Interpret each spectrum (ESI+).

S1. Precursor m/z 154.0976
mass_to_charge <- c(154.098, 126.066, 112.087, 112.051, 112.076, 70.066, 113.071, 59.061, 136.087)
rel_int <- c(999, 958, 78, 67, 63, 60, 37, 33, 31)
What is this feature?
C7H12N3O+; most likely C7H11N3O as [M+H]+. No structure assigned. (p = 0.84). RT = 6.1 min.
Peak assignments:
  154.098 C7H12N3O+ precursor
  126.066 C5H8N3O+ (loss of C2H4)
  112.087 C5H10N3+ (loss of C2H2O)
  112.076 C6H10NO+ (loss of CH2N2)
  112.051 C4H6N3O+ (loss of C3H6)
  70.066 C4H8N+ (loss of C3H4N2O)
Structure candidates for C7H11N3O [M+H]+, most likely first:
  N-Acetylhistamine, CC(=O)NCCc1c[nH]cn1, p=22%
  none of these, p=78%

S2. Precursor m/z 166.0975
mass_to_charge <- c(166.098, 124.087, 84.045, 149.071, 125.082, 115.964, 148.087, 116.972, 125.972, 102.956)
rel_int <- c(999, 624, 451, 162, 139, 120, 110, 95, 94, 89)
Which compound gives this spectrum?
The ion is C8H12N3O+. (p = 1.00). RT = 6.4 min.
Peak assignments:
  166.098 C8H12N3O+ precursor
  149.071 C8H9N2O+ (loss of NH3)
  148.087 C8H10N3+ (loss of H2O)
  124.087 C6H10N3+ (loss of C2H2O)
  84.045 C4H6NO+ (loss of C4H6N2)

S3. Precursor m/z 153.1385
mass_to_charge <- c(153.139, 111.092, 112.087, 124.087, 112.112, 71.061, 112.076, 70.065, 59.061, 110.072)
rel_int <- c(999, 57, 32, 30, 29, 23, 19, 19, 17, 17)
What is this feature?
The ion is C9H17N2+. (p = 0.96). RT = 8.2 min.
Peak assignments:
  153.139 C9H17N2+ precursor
  112.112 C7H14N+ (loss of C2H3N)
  111.092 C6H11N2+ (loss of C3H6)
  71.061 C3H7N2+ (loss of C6H10)
  70.065 C4H8N+ (loss of C5H9N)
  59.061 C2H7N2+ (loss of C7H10)

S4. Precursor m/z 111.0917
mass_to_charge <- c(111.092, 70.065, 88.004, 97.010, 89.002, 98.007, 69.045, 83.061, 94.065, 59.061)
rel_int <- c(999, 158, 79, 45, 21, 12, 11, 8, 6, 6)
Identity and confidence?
The ion is C6H11N2+. (p = 1.00). RT = 7.7 min.
Peak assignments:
  111.092 C6H11N2+ precursor
  83.061 C4H7N2+ (loss of C2H4)
  70.065 C4H8N+ (loss of C2H3N)
  69.045 C3H5N2+ (loss of C3H6)

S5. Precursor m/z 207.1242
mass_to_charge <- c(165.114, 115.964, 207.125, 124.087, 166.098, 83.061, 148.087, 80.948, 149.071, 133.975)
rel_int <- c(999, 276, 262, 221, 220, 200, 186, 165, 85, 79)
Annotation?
The ion is C10H15N4O+. (p = 0.95). RT = 6.2 min.
Peak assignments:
  207.125 C10H15N4O+ precursor
  166.098 C8H12N3O+ (loss of C2H3N)
  165.114 C8H13N4+ (loss of C2H2O)
  149.071 C8H9N2O+ (loss of C2H6N2)
  148.087 C8H10N3+ (loss of C2H5NO)
  124.087 C6H10N3+ (loss of C4H5NO)
  83.061 C4H7N2+

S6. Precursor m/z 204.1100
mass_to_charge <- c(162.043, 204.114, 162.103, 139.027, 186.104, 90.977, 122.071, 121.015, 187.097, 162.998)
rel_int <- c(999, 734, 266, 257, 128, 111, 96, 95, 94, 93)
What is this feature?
No annotation. RT = 7.4 min

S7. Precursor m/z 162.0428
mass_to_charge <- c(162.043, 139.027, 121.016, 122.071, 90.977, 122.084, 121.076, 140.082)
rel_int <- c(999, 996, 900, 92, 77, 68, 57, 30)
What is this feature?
No annotation. RT = 7.2 min

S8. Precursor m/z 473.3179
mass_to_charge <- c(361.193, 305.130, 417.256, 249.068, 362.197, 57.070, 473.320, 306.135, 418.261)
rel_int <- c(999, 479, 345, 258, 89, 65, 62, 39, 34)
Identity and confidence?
C29H46O3P+; most likely C29H45O3P as [M+H]+. No structure assigned. (p = 0.94). RT = 6.1 min.
Peak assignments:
  473.320 C29H46O3P+ precursor
  417.256 C25H38O3P+ (loss of C4H8)
  361.193 C21H30O3P+
  305.130 C17H22O3P+
  249.068 C13H14O3P+
  57.070 C4H9+
Structure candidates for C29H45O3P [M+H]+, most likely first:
  CC(C)(C)c1ccc(OP(C)(=O)Oc2ccc(C(C)(C)C)cc2C(C)(C)C)c(C(C)(C)C)c1, p=25%
  bis(2,4-ditert-butylphenyl) methyl phosphite, COP(Oc1ccc(C(C)(C)C)cc1C(C)(C)C)Oc1ccc(C(C)(C)C)cc1C(C)(C)C, p=14%
  Cc1cc(C(C)(C)C)c(OP(O)Oc2ccc(C(C)(C)C)cc2C(C)(C)C)c(C(C)(C)C)c1, p=11%
  none of these, p=50%

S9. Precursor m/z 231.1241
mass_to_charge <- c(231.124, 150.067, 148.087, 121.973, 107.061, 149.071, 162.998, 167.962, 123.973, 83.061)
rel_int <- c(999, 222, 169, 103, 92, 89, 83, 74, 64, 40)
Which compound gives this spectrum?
C12H15N4O+; most likely C12H14N4O as [M+H]+. No structure assigned. (p = 0.93). RT = 6.6 min.
Peak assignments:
  231.124 C12H15N4O+ precursor
  150.067 C7H8N3O+ (loss of C5H7N)
  149.071 C8H9N2O+ (loss of C4H6N2)
  148.087 C8H10N3+ (loss of C4H5NO)
  107.061 C6H7N2+
  83.061 C4H7N2+
Structure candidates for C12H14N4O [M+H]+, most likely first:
  Cc1cc(-n2c(C)nc(C)cc2=O)nc(C)n1 (in silico), p=6%
  Cc1cc(N2N=C(C3CC3)CC2=O)nc(C)n1, p=4%
  none of these, p=90%

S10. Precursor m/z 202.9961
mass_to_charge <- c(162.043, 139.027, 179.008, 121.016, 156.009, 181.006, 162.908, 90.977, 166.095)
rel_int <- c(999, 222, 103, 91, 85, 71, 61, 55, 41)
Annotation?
No confident match or formula. RT = 6.8 min

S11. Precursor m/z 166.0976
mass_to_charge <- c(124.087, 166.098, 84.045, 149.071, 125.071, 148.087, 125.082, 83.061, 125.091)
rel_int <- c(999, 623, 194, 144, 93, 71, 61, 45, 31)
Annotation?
The ion is C8H12N3O+. (p = 1.00). RT = 6.1 min.
Peak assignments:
  166.098 C8H12N3O+ precursor
  149.071 C8H9N2O+ (loss of NH3)
  148.087 C8H10N3+ (loss of H2O)
  125.071 C6H9N2O+ (loss of C2H3N)
  124.087 C6H10N3+ (loss of C2H2O)
  84.045 C4H6NO+ (loss of C4H6N2)
  83.061 C4H7N2+ (loss of C4H5NO)

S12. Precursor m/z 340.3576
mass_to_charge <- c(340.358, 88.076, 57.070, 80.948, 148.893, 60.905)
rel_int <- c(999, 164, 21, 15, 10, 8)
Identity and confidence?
The ion is C22H46NO+. (p = 0.97). RT = 6.2 min.
Peak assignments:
  340.358 C22H46NO+ precursor
  88.076 C4H10NO+
  57.070 C4H9+
Structure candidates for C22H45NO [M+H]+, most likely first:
  Docosanamide, CCCCCCCCCCCCCCCCCCCCCC(N)=O, p=14%
  4-octadecylmorpholine, CCCCCCCCCCCCCCCCCCN1CCOCC1, p=10%
  4-(16-methylheptadecyl)morpholine, CC(C)CCCCCCCCCCCCCCCN1CCOCC1, p=6%
  2-methyl-N-octadecylpropanamide, CCCCCCCCCCCCCCCCCCNC(=O)C(C)C, p=3%
  none of these, p=67%

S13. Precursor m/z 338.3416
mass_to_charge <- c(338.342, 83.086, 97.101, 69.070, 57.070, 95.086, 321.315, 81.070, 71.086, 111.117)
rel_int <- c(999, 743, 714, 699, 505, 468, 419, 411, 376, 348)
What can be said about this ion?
C22H43NO, seen as [M+H]+: FA 22:1 amide. RT = 6.1 min.
Peak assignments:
  338.342 C22H44NO+ precursor
  321.315 C22H41O+ (loss of NH3)
  111.117 C8H15+
  97.101 C7H13+
  95.086 C7H11+
  83.086 C6H11+
  81.070 C6H9+
  71.086 C5H11+
  69.070 C5H9+
  57.070 C4H9+

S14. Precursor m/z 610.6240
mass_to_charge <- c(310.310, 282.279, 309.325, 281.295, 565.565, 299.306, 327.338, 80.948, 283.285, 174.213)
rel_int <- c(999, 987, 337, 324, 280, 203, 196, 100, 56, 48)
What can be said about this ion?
The ion is C38H80N3O2+. Another ion of the same compound would help confirm this. (p = 0.92). RT = 7.2 min.
Peak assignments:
  565.565 C36H73N2O2+ (loss of C2H7N)
  327.338 C20H43N2O+
  310.310 C20H40NO+
  309.325 C20H41N2+
  299.306 C18H39N2O+
  282.279 C18H36NO+
  281.295 C18H37N2+

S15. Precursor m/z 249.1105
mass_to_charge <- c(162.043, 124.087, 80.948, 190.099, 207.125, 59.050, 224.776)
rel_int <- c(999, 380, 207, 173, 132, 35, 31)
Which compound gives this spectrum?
Not annotated. RT = 7.0 min

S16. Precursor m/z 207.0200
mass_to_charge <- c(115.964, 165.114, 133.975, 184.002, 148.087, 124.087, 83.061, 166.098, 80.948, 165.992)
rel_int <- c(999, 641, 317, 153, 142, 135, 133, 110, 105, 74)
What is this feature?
No confident match or formula. RT = 6.4 min

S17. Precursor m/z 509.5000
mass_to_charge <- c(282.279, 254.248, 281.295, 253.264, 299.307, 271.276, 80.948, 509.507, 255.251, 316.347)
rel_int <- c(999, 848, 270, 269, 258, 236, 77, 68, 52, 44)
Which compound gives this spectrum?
C32H65N2O2+; most likely C32H64N2O2 as [M+H]+. No structure assigned. Likely class: Fatty Acyls. (p = 0.91). RT = 7.3 min.
Peak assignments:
  509.507 C32H65N2O2+ precursor
  299.307 C18H39N2O+
  282.279 C18H36NO+
  281.295 C18H37N2+
  271.276 C16H35N2O+
  254.248 C16H32NO+
  253.264 C16H33N2+
Structure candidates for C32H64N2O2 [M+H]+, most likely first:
  N-[2-(tetradecanoylamino)ethyl]hexadecanamide, CCCCCCCCCCCCCCCC(=O)NCCNC(=O)CCCCCCCCCCCCC, p=50%
  none of these, p=50%

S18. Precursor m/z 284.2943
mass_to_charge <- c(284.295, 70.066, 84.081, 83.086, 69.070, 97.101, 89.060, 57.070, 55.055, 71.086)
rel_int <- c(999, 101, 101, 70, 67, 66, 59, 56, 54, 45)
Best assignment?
Tentative composition C18H38NO+. Possibly formed in the source. (p = 0.78). RT = 6.1 min.
Peak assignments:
  284.295 C18H38NO+ precursor
  97.101 C7H13+
  84.081 C5H10N+
  83.086 C6H11+
  71.086 C5H11+
  70.066 C4H8N+
  69.070 C5H9+
  57.070 C4H9+
  55.055 C4H7+

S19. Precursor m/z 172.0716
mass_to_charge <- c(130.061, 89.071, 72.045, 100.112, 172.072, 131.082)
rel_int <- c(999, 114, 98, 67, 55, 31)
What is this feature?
C6H10N3O3+; most likely C6H9N3O3 as [M+H]+. No structure assigned. (p = 0.91). RT = 7.0 min.
Peak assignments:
  172.072 C6H10N3O3+ precursor
  130.061 C4H8N3O2+ (loss of C2H2O)
  89.071 C3H9N2O+ (loss of C3HNO2)
  72.045 C3H6NO+

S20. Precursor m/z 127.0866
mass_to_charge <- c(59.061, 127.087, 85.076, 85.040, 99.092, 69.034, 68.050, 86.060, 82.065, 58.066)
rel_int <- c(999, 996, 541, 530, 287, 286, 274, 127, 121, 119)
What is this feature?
The ion is C6H11N2O+. (p = 1.00). RT = 7.2 min.
Peak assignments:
  127.087 C6H11N2O+ precursor
  99.092 C5H11N2+ (loss of CO)
  86.060 C4H8NO+ (loss of C2H3N)
  85.076 C4H9N2+ (loss of C2H2O)
  85.040 C3H5N2O+ (loss of C3H6)
  82.065 C5H8N+ (loss of CH3NO)
  69.034 C4H5O+ (loss of C2H6N2)
  68.050 C4H6N+ (loss of C2H5NO)
  59.061 C2H7N2+ (loss of C4H4O)
  58.066 C3H8N+ (loss of C3H3NO)

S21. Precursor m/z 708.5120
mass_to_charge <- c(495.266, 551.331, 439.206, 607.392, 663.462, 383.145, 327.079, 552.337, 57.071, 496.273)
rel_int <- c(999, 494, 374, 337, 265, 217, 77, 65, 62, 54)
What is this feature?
Unknown. RT = 7.5 min

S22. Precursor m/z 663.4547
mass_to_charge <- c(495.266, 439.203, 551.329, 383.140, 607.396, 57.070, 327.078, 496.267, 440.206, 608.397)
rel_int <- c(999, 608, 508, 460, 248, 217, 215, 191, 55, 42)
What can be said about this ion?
Tentative: Tris(2,4-di-tert-butylphenyl)phosphate (C42H63O4P, [M+H]+), CC(C)(C)c1ccc(OP(=O)(Oc2ccc(C(C)(C)C)cc2C(C)(C)C)Oc2ccc(C(C)(C)C)cc2C(C)(C)C)c(C(C)(C)C)c1, or a close isomer. RT = 7.5 min.
Peak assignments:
  607.396 C38H56O4P+ (loss of C4H8)
  551.329 C34H48O4P+
  495.266 C30H40O4P+
  439.203 C26H32O4P+
  383.140 C22H24O4P+
  327.078 C18H16O4P+

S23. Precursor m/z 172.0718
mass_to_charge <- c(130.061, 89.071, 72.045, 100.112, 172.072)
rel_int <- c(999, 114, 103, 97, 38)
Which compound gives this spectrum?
C6H10N3O3+; most likely C6H9N3O3 as [M+H]+. No structure assigned. (p = 0.91). RT = 6.4 min.
Peak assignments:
  172.072 C6H10N3O3+ precursor
  130.061 C4H8N3O2+ (loss of C2H2O)
  89.071 C3H9N2O+ (loss of C3HNO2)
  72.045 C3H6NO+
Structure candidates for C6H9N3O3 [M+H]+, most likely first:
  1-[2-(nitromethylidene)imidazolidin-1-yl]ethanone, CC(=O)N1CCNC1=C[N+](=O)[O-], p=11%
  none of these, p=89%

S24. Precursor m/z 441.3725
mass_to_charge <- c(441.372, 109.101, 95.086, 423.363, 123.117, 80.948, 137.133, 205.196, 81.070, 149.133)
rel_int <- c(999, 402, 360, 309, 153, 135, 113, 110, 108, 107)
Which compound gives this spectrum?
The ion is C30H49O2+. (p = 1.00). RT = 5.9 min.
Peak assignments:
  441.372 C30H49O2+ precursor
  423.363 C30H47O+ (loss of H2O)
  205.196 C15H25+
  149.133 C11H17+
  137.133 C10H17+
  123.117 C9H15+
  109.101 C8H13+
  95.086 C7H11+
  81.070 C6H9+

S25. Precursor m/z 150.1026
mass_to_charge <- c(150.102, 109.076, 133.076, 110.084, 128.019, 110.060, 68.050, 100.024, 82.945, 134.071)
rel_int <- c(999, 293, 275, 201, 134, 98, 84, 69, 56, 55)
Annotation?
The ion is C8H12N3+. (p = 0.99). RT = 7.7 min.
Peak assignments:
  150.102 C8H12N3+ precursor
  134.071 C7H8N3+ (loss of CH4)
  133.076 C8H9N2+ (loss of NH3)
  109.076 C6H9N2+ (loss of C2H3N)
  68.050 C4H6N+ (loss of C4H6N2)

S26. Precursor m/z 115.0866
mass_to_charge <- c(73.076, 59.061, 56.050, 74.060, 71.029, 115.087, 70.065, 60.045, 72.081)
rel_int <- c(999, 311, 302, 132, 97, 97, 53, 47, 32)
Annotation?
C5H11N2O+; most likely C5H10N2O as [M+H]+. No structure assigned. (p = 0.90). RT = 7.7 min.
Peak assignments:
  115.087 C5H11N2O+ precursor
  74.060 C3H8NO+ (loss of C2H3N)
  73.076 C3H9N2+ (loss of C2H2O)
  70.065 C4H8N+ (loss of CH3NO)
  60.045 C2H6NO+ (loss of C3H5N)
  59.061 C2H7N2+ (loss of C3H4O)
  56.050 C3H6N+ (loss of C2H5NO)
Structure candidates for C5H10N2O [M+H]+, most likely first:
  N-(1-aminopropylidene)acetamide, CCC(N)=NC(C)=O, p=11%
  N-ethanimidoyl-N-methylacetamide, CC(=N)N(C)C(C)=O, p=5%
  none of these, p=84%

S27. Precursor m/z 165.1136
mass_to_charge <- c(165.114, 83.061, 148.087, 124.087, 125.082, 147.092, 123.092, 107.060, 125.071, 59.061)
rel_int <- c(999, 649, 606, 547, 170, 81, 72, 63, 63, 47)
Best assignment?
The ion is C8H13N4+. (p = 1.00). RT = 8.2 min.
Peak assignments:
  165.114 C8H13N4+ precursor
  148.087 C8H10N3+ (loss of NH3)
  125.082 C5H9N4+ (loss of C3H4)
  124.087 C6H10N3+ (loss of C2H3N)
  123.092 C7H11N2+ (loss of CH2N2)
  107.060 C6H7N2+ (loss of C2H6N2)
  83.061 C4H7N2+ (loss of C4H6N2)
  59.061 C2H7N2+

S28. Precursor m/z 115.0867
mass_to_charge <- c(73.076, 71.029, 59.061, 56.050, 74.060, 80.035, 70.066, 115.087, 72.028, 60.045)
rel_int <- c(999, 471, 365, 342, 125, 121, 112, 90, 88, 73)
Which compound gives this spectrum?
C5H11N2O+; most likely C5H10N2O as [M+H]+. No structure assigned. (p = 0.90). RT = 7.2 min.
Peak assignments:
  115.087 C5H11N2O+ precursor
  74.060 C3H8NO+ (loss of C2H3N)
  73.076 C3H9N2+ (loss of C2H2O)
  70.066 C4H8N+ (loss of CH3NO)
  60.045 C2H6NO+ (loss of C3H5N)
  59.061 C2H7N2+ (loss of C3H4O)
  56.050 C3H6N+ (loss of C2H5NO)
Structure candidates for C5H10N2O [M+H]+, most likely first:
  N-(1-aminopropylidene)acetamide, CCC(N)=NC(C)=O, p=11%
  N-ethanimidoyl-N-methylacetamide, CC(=N)N(C)C(C)=O, p=5%
  none of these, p=84%

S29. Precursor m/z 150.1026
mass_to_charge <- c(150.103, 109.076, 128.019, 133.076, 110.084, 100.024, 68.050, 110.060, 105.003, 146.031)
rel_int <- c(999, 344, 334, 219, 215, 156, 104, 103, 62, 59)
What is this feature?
The ion is C8H12N3+. (p = 0.99). RT = 7.3 min.
Peak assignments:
  150.103 C8H12N3+ precursor
  133.076 C8H9N2+ (loss of NH3)
  109.076 C6H9N2+ (loss of C2H3N)
  68.050 C4H6N+ (loss of C4H6N2)

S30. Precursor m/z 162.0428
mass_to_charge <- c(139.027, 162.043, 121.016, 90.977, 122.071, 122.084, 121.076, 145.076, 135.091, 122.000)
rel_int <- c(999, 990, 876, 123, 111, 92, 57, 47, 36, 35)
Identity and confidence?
Unassigned. RT = 7.5 min

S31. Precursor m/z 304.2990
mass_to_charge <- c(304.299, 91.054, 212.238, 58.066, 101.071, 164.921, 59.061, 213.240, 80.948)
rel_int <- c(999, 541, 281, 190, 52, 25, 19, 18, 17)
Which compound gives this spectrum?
Benzododecinium, CCCCCCCCCCCC[N+](C)(C)Cc1ccccc1 or a close isomer (C21H38N, [M]+). Likely class: Benzene and substituted derivatives. (p = 0.95). RT = 8.2 min.
Peak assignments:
  304.299 C21H38N+ precursor
  212.238 C14H30N+ (loss of C7H8)
  91.054 C7H7+
  58.066 C3H8N+
Structure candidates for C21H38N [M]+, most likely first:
  Benzododecinium, CCCCCCCCCCCC[N+](C)(C)Cc1ccccc1, p=48%
  none of these, p=52%

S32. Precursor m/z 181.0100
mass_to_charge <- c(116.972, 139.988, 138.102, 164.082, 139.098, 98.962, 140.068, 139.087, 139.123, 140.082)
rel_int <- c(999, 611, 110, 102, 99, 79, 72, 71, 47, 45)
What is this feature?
Not annotated. RT = 7.4 min

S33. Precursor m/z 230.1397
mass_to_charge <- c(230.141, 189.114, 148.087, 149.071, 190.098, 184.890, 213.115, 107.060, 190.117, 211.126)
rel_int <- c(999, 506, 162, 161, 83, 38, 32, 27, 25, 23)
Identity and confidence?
The ion is C12H16N5+. (p = 0.94). RT = 8.2 min.
Peak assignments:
  230.141 C12H16N5+ precursor
  213.115 C12H13N4+ (loss of NH3)
  189.114 C10H13N4+ (loss of C2H3N)
  148.087 C8H10N3+ (loss of C4H6N2)
  107.060 C6H7N2+

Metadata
Source given for the study: environmental samples
Acquired on: Q Exactive
Preparation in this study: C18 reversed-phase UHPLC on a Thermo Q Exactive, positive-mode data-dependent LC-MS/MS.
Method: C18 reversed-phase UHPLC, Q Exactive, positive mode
Study: EMP 500 Metabolomics
